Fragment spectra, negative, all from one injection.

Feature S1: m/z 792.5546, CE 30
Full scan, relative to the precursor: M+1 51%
Vs [> 50 %] at m/z 283.2641 [C18H35O2-],329.2487 [C22H33O2-].
S [20–50 %] at m/z 792.5515 [C45H79NO8P- precursor].
M [5–20 %] at m/z 59.0134 [C2H3O2-],78.9590 [O3P-],140.0122 [C2H7NO4P-],196.0378 [C5H11NO5P-],285.2580 [C21H33-],480.3080 [C23H47NO7P-].
W [≤ 5 %] at m/z 231.2111,329.2780,330.2531,738.9948,752.6985.
Best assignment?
phosphatidylethanolamine; PE 18:0_22:5; C45H80NO8P; [M-H]-. Elutes at 20.1 min.

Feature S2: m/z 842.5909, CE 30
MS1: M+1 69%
Vs [> 50 %] at m/z 281.2483 [C18H33O2-],337.3111 [C22H41O2-].
S [20–50 %] at m/z 78.9589 [O3P-],96.9601,152.9961 [C3H6O5P-],283.2647 [C18H35O2-],339.3271 [C22H43O2-],755.5500.
M [5–20 %] at m/z 74.9610,105.9498,168.0431 [C4H11NO4P-],209.9809 [C4H5NO7P-],279.2336 [C18H31O2-],333.2770,473.3008,575.4487,590.6013,744.5569,762.2482.
Best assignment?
C46H85NO10P-; most likely C46H86NO10P as [M-H]-. No structure assigned. Class: Glycerophospholipids. Confidence 0.91. Elutes at 20.1 min.

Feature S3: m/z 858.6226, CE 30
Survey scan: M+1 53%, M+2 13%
Vs [> 50 %] at m/z 279.2327 [C18H31O2-].
S [20–50 %] at m/z 307.2640 [C20H35O2-],311.2955 [C20H39O2-],798.6011 [C45H85NO8P-].
M [5–20 %] at m/z 78.9590 [O3P-],168.0431 [C4H11NO4P-],283.2642 [C18H35O2-].
W [≤ 5 %] at m/z 224.0695 [C7H15NO5P-],281.2487 [C18H33O2-].
Which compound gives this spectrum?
Fragments are those of a phosphatidylcholine. Mass fits PC 38:2, C46H88NO8P, as [M+HCOO]-. Elutes at 20.1 min.

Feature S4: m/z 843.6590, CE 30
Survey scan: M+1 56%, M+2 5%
Vs [> 50 %] at m/z 78.9590 [O3P-],168.0430 [C4H11NO4P-],783.6389 [C45H88N2O6P-].
M [5–20 %] at m/z 281.2491 [C18H33O2-].
W [≤ 5 %] at m/z 87.0709,87.0754,96.9598,152.9957,279.2329,282.2527,283.2641,338.3136,783.4963,784.6464.
What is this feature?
SM 41:2;O2, C46H91N2O6P, [M+HCOO]-; sphingomyelin by its class-specific fragments. Elutes at 20.2 min.

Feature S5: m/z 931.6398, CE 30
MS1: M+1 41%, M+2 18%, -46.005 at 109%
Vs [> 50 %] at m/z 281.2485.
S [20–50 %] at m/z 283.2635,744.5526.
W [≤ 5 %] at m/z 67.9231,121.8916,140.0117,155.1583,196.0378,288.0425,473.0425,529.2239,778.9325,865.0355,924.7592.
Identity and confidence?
Not annotated. Elutes at 20.1 min.

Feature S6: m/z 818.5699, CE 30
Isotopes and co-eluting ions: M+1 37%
Vs [> 50 %] at m/z 78.9589 [O3P-],168.0429 [C4H11NO4P-],758.6259.
S [20–50 %] at m/z 311.2946 [C20H39O2-],757.6246.
M [5–20 %] at m/z 169.0466,281.2480 [C18H33O2-],327.2331 [C22H31O2-].
W [≤ 5 %] at m/z 62.9091,86.9777,126.8683,130.1001,140.0124,167.0463.
Identity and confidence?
Fragments are those of a phosphatidylethanolamine. Mass fits PE 20:0_22:6, C47H82NO8P, as [M-H]-. Elutes at 20.1 min.

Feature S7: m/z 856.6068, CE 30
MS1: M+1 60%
Vs [> 50 %] at m/z 78.9589 [O3P-],168.0426 [C4H11NO4P-],305.2489 [C20H33O2-].
S [20–50 %] at m/z 283.2636 [C18H35O2-],796.6425.
M [5–20 %] at m/z 378.4237,795.6309.
W [≤ 5 %] at m/z 75.0459,134.8939.
Which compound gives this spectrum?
C47H87NO10P-; most likely C46H86NO8P as [M+HCOO]-. No structure assigned. Class: Glycerophospholipids. Confidence 0.92. Elutes at 20.2 min.

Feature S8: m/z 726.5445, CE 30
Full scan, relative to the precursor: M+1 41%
Vs [> 50 %] at m/z 279.2327 [C18H31O2-].
M [5–20 %] at m/z 281.2483 [C18H33O2-],464.3142 [C23H47NO6P-],726.5441 [C41H77NO7P- precursor].
W [≤ 5 %] at m/z 78.9590 [O3P-],196.0382,307.2646.
Annotation?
C41H77NO7P-; most likely C41H78NO7P as [M-H]-. No structure assigned. Class: Glycerophospholipids. Confidence 0.96. Elutes at 20.1 min.

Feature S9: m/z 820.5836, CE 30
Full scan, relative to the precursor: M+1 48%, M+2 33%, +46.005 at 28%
Vs [> 50 %] at m/z 303.2327 [C20H31O2-],337.3109 [C22H41O2-].
S [20–50 %] at m/z 78.9589 [O3P-],255.2324 [C16H31O2-],269.2484 [C17H33O2-],283.2640 [C18H35O2-],357.2801 [C24H37O2-],820.5822 [C47H83NO8P- precursor].
M [5–20 %] at m/z 119.0878,140.0117 [C2H7NO4P-],168.0428 [C4H11NO4P-],196.0397,259.2411,760.5993.
W [≤ 5 %] at m/z 80.0728,81.9487,228.9645.
Which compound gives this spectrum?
Lipid: PE 42:5 (C47H84NO8P, [M-H]-). Only the total of carbons and double bonds is known. Elutes at 20.1 min.

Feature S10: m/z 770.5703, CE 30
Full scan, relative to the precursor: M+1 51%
Vs [> 50 %] at m/z 281.2484 [C18H33O2-],309.2799 [C20H37O2-].
S [20–50 %] at m/z 279.2330 [C18H31O2-],770.5697 [C43H81NO8P- precursor].
M [5–20 %] at m/z 78.9590 [O3P-],140.0117 [C2H7NO4P-],307.2630 [C20H35O2-],311.2953 [C20H39O2-].
W [≤ 5 %] at m/z 196.0375 [C5H11NO5P-],283.2639.
Identity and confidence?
phosphatidylethanolamine; PE 18:1_20:1; C43H82NO8P; [M-H]-. Elutes at 20.2 min.

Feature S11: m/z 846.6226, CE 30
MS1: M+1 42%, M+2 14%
Vs [> 50 %] at m/z 281.2484 [C18H33O2-],295.2642 [C19H35O2-].
S [20–50 %] at m/z 283.2642 [C18H35O2-],297.2795 [C19H37O2-],786.6023 [C44H85NO8P-].
M [5–20 %] at m/z 78.9588 [O3P-],168.0429 [C4H11NO4P-],224.0694 [C7H15NO5P-],309.2794 [C20H37O2-].
W [≤ 5 %] at m/z 61.9881,187.8471,269.2487,281.2799,303.2331,323.2952,388.8615,508.3392,522.3515,625.5500,785.6425.
What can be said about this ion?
Fragments are those of a phosphatidylcholine. Mass fits PC 37:1, C45H88NO8P, as [M+HCOO]-. Elutes at 20.2 min.

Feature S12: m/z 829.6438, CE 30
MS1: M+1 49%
Vs [> 50 %] at m/z 78.9589 [O3P-],168.0430 [C4H11NO4P-],769.6232 [C44H86N2O6P-].
S [20–50 %] at m/z 281.2484 [C18H33O2-].
M [5–20 %] at m/z 61.9878,279.2326 [C18H31O2-],282.2523,283.2637 [C18H35O2-].
W [≤ 5 %] at m/z 769.4850.
What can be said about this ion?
sphingomyelin; SM 40:2;O2; C45H89N2O6P; [M+HCOO]-. Elutes at 20.2 min.

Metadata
MS platform: Thermo Q Exactive Orbitrap
Sample: method: negative mode; run type: pooled QC; sample source: Heart; genotype: CHCHD10 S55L Het; chromatography: Reversed phase; Imtakt Cadenza CD-C18 (150 x 2.1mm, 3um); material: Heart
Dataset: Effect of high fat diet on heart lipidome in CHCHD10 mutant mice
